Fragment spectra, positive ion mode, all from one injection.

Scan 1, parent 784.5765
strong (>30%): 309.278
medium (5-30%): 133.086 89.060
Likely formula C40H78O13 ([M+NH4]+, ion C40H82NO13+). (p = 0.98). RT = 400 s.
Assigned peaks: m/z 89.060 C4H9O2+; m/z 133.086 C6H13O3+; m/z 309.278 C20H37O2+
Possible structures for C40H78O13 [M+NH4]+ (probability): CCCCCCCCC=CCCCCCCCC(=O)OCCOCCOCCOCCOCCOCCOCCOCCOCCOCCOCCO (in silico), p=20%; something else, p=80%

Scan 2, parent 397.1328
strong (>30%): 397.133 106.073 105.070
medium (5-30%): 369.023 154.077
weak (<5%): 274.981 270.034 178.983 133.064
Unassigned. RT = 411 s

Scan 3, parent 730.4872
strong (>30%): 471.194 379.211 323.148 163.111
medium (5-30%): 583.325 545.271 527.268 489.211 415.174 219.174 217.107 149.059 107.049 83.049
Likely formula C42H64O9 ([M+NH4]+, ion C42H68NO9+). Class: Benzene and substituted derivatives. (p = 0.91). RT = 413 s.
Assigned peaks: m/z 83.049 C5H7O+; m/z 107.049 C7H7O+; m/z 149.059 C9H9O2+; m/z 163.111 C11H15O+; m/z 217.107 C10H17O5+; m/z 219.174 C15H23O+; m/z 323.148 C17H23O6+; m/z 379.211 C21H31O6+; m/z 415.174 C23H27O7+; m/z 489.211 C26H33O9+
Possible structures for C42H64O9 [M+NH4]+ (probability): CCC(=O)OCC(CO)(COC(=O)CCc1cc(C(C)(C)C)c(O)c(C(C)(C)C)c1)COC(=O)CCc1cc(C(C)(C)C)c(O)c(C(C)(C)C)c1 (in silico), p=12%; CC(C)(C)c1cc(CCC(=O)OCC(CO)(COCC2CO2)COC(=O)CCc2cc(C(C)(C)C)c(O)c(C(C)(C)C)c2)cc(C(C)(C)C)c1O (in silico), p=8%; something else, p=80%

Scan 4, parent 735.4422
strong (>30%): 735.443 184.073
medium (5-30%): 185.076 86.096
No confident match or formula. RT = 414 s

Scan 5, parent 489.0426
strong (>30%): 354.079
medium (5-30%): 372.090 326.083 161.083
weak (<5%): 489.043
Not annotated. RT = 415 s

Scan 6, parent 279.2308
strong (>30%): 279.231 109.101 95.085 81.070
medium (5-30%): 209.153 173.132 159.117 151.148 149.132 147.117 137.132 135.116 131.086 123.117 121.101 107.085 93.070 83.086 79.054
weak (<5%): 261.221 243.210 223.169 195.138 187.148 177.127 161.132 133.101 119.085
FA 18:3, C18H30O2, [M+H]+ (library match). RT = 430 s.
Assigned peaks: m/z 79.054 C6H7+; m/z 81.070 C6H9+; m/z 83.086 C6H11+; m/z 93.070 C7H9+; m/z 95.085 C7H11+; m/z 107.085 C8H11+; m/z 109.101 C8H13+; m/z 119.085 C9H11+; m/z 121.101 C9H13+; m/z 123.117 C9H15+; m/z 131.086 C10H11+; m/z 133.101 C10H13+; m/z 135.116 C10H15+; m/z 137.132 C10H17+; m/z 147.117 C11H15+; m/z 149.132 C11H17+; m/z 151.148 C11H19+; m/z 161.132 C12H17+; m/z 177.127 C12H17O+; m/z 195.138 C12H19O2+ (loss of C6H12); m/z 209.153 C13H21O2+ (loss of C5H10); m/z 223.169 C14H23O2+ (loss of C4H8); m/z 243.210 C18H27+ (loss of 2 H2O); m/z 261.221 C18H29O+ (loss of H2O); m/z 279.231 C18H31O2+ (precursor)

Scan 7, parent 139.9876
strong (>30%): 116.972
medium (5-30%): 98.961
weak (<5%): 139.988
No confident match or formula. RT = 436 s

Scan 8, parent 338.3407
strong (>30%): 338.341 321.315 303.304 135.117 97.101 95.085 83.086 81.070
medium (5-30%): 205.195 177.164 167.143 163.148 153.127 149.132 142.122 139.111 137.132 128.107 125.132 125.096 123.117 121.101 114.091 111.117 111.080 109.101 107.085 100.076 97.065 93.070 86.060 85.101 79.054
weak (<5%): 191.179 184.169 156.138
Likely formula C22H43NO ([M+H]+, ion C22H44NO+). Class: Fatty Acyls. (p = 0.96). RT = 438 s.
Assigned peaks: m/z 79.054 C6H7+; m/z 81.070 C6H9+; m/z 83.086 C6H11+; m/z 85.101 C6H13+; m/z 86.060 C4H8NO+; m/z 93.070 C7H9+; m/z 95.085 C7H11+; m/z 97.065 C6H9O+; m/z 97.101 C7H13+; m/z 100.076 C5H10NO+; m/z 107.085 C8H11+; m/z 109.101 C8H13+; m/z 111.080 C7H11O+; m/z 111.117 C8H15+; m/z 114.091 C6H12NO+; m/z 121.101 C9H13+; m/z 123.117 C9H15+; m/z 125.096 C8H13O+; m/z 125.132 C9H17+; m/z 128.107 C7H14NO+; m/z 135.117 C10H15+; m/z 137.132 C10H17+; m/z 139.111 C9H15O+; m/z 142.122 C8H16NO+; m/z 149.132 C11H17+; m/z 153.127 C10H17O+; m/z 156.138 C9H18NO+; m/z 163.148 C12H19+; m/z 167.143 C11H19O+; m/z 177.164 C13H21+; m/z 184.169 C11H22NO+; m/z 303.304 C22H39+ (loss of H2O + NH3); m/z 321.315 C22H41O+ (loss of NH3); m/z 338.341 C22H44NO+ (precursor)

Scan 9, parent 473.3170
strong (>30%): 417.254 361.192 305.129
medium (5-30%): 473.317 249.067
Likely formula C29H45O3P ([M+H]+, ion C29H46O3P+). Class: Benzene and substituted derivatives. (p = 0.93). RT = 440 s.
Assigned peaks: m/z 249.067 C13H14O3P+; m/z 305.129 C17H22O3P+; m/z 361.192 C21H30O3P+; m/z 417.254 C25H38O3P+ (loss of C4H8); m/z 473.317 C29H46O3P+ (precursor)
Possible structures for C29H45O3P [M+H]+ (probability): CC(C)(C)c1ccc(OP(C)(=O)Oc2ccc(C(C)(C)C)cc2C(C)(C)C)c(C(C)(C)C)c1, p=25%; bis(2,4-ditert-butylphenyl) methyl phosphite, COP(Oc1ccc(C(C)(C)C)cc1C(C)(C)C)Oc1ccc(C(C)(C)C)cc1C(C)(C)C, p=14%; Cc1cc(C(C)(C)C)c(OP(O)Oc2ccc(C(C)(C)C)cc2C(C)(C)C)c(C(C)(C)C)c1, p=11%; something else, p=50%

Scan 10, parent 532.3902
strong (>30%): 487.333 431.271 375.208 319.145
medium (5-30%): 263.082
Composition C32H55NO3P+; not identified further. Class: Benzene and substituted derivatives. (p = 0.98). RT = 448 s.
Assigned peaks: m/z 263.082 C14H16O3P+; m/z 319.145 C18H24O3P+; m/z 375.208 C22H32O3P+; m/z 431.271 C26H40O3P+; m/z 487.333 C30H48O3P+ (loss of C2H7N)

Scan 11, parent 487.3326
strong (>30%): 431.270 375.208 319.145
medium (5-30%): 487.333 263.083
Likely formula C30H47O3P ([M+H]+, ion C30H48O3P+). Class: Benzene and substituted derivatives. (p = 0.98). RT = 448 s.
Assigned peaks: m/z 263.083 C14H16O3P+; m/z 319.145 C18H24O3P+; m/z 375.208 C22H32O3P+; m/z 431.270 C26H40O3P+ (loss of C4H8); m/z 487.333 C30H48O3P+ (precursor)
Possible structures for C30H47O3P [M+H]+ (probability): CCP(=O)(Oc1ccc(C(C)(C)C)cc1C(C)(C)C)Oc1ccc(C(C)(C)C)cc1C(C)(C)C (in silico), p=8%; bis(2,4-ditert-butyl-6-methylphenyl) hydrogen phosphite, Cc1cc(C(C)(C)C)cc(C(C)(C)C)c1OP(O)Oc1c(C)cc(C(C)(C)C)cc1C(C)(C)C, p=6%; bis(2,4-ditert-butylphenyl) ethyl phosphite, CCOP(Oc1ccc(C(C)(C)C)cc1C(C)(C)C)Oc1ccc(C(C)(C)C)cc1C(C)(C)C, p=4%; bis(2,6-ditert-butyl-4-methylphenyl) hydrogen phosphite, Cc1cc(C(C)(C)C)c(OP(O)Oc2c(C(C)(C)C)cc(C)cc2C(C)(C)C)c(C(C)(C)C)c1, p=4%; something else, p=78%

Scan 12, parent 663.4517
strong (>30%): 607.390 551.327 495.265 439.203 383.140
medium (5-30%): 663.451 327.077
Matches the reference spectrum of Tris(2,4-di-tert-butylphenyl)phosphate. Formula C42H63O4P, ion [M+H]+, structure CC(C)(C)c1ccc(OP(=O)(Oc2ccc(C(C)(C)C)cc2C(C)(C)C)Oc2ccc(C(C)(C)C)cc2C(C)(C)C)c(C(C)(C)C)c1. A positional isomer or stereoisomer could give the same spectrum. Compound class: Organic phosphoric acids and derivatives. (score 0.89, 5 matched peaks). RT = 462 s.
Assigned peaks: m/z 383.140 C22H24O4P+; m/z 439.203 C26H32O4P+; m/z 495.265 C30H40O4P+; m/z 551.327 C34H48O4P+; m/z 607.390 C38H56O4P+ (loss of C4H8); m/z 663.451 C42H64O4P+ (precursor)

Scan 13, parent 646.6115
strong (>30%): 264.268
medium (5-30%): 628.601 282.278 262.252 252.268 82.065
Fragments are those of a ceramide. Mass fits Cer 18:1;O2/24:2, C42H79NO3, as [M+H]+. Double-bond positions are not determined. RT = 470 s.
Assigned peaks: m/z 82.065 C5H8N+; m/z 252.268 C17H34N+; m/z 262.252 C18H32N+; m/z 264.268 C18H34N+; m/z 282.278 C18H36NO+; m/z 628.601 C42H78NO2+ (loss of H2O)

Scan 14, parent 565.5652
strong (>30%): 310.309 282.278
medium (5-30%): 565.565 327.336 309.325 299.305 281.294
Composition C36H73N2O2+; not identified further. Class: Fatty Acyls. (p = 1.00). RT = 474 s.
Assigned peaks: m/z 281.294 C18H37N2+; m/z 282.278 C18H36NO+; m/z 299.305 C18H39N2O+; m/z 309.325 C20H41N2+; m/z 310.309 C20H40NO+; m/z 327.336 C20H43N2O+; m/z 565.565 C36H73N2O2+ (precursor)

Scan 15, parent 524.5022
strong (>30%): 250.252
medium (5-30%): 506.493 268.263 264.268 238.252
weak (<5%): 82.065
Likely formula C33H65NO3 ([M+H]+, ion C33H66NO3+). Class: Sphingolipids. (p = 0.97). RT = 495 s.
Assigned peaks: m/z 82.065 C5H8N+; m/z 238.252 C16H32N+; m/z 250.252 C17H32N+; m/z 264.268 C18H34N+; m/z 268.263 C17H34NO+; m/z 506.493 C33H64NO2+ (loss of H2O)

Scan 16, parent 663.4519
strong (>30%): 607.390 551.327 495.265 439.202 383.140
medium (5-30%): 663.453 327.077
Level 2: Tris(2,4-di-tert-butylphenyl)phosphate | C42H63O4P | [M+H]+ | CC(C)(C)c1ccc(OP(=O)(Oc2ccc(C(C)(C)C)cc2C(C)(C)C)Oc2ccc(C(C)(C)C)cc2C(C)(C)C)c(C(C)(C)C)c1. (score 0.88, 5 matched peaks). RT = 517 s.
Assigned peaks: m/z 383.140 C22H24O4P+; m/z 439.202 C26H32O4P+; m/z 495.265 C30H40O4P+; m/z 551.327 C34H48O4P+; m/z 607.390 C38H56O4P+ (loss of C4H8); m/z 663.453 C42H64O4P+ (precursor)

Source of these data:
Source: Homo sapiens
Mass spectrometer: Q Exactive
Sample: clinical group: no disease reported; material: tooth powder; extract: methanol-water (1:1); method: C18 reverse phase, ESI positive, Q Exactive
Title: phase2 1000 teeth
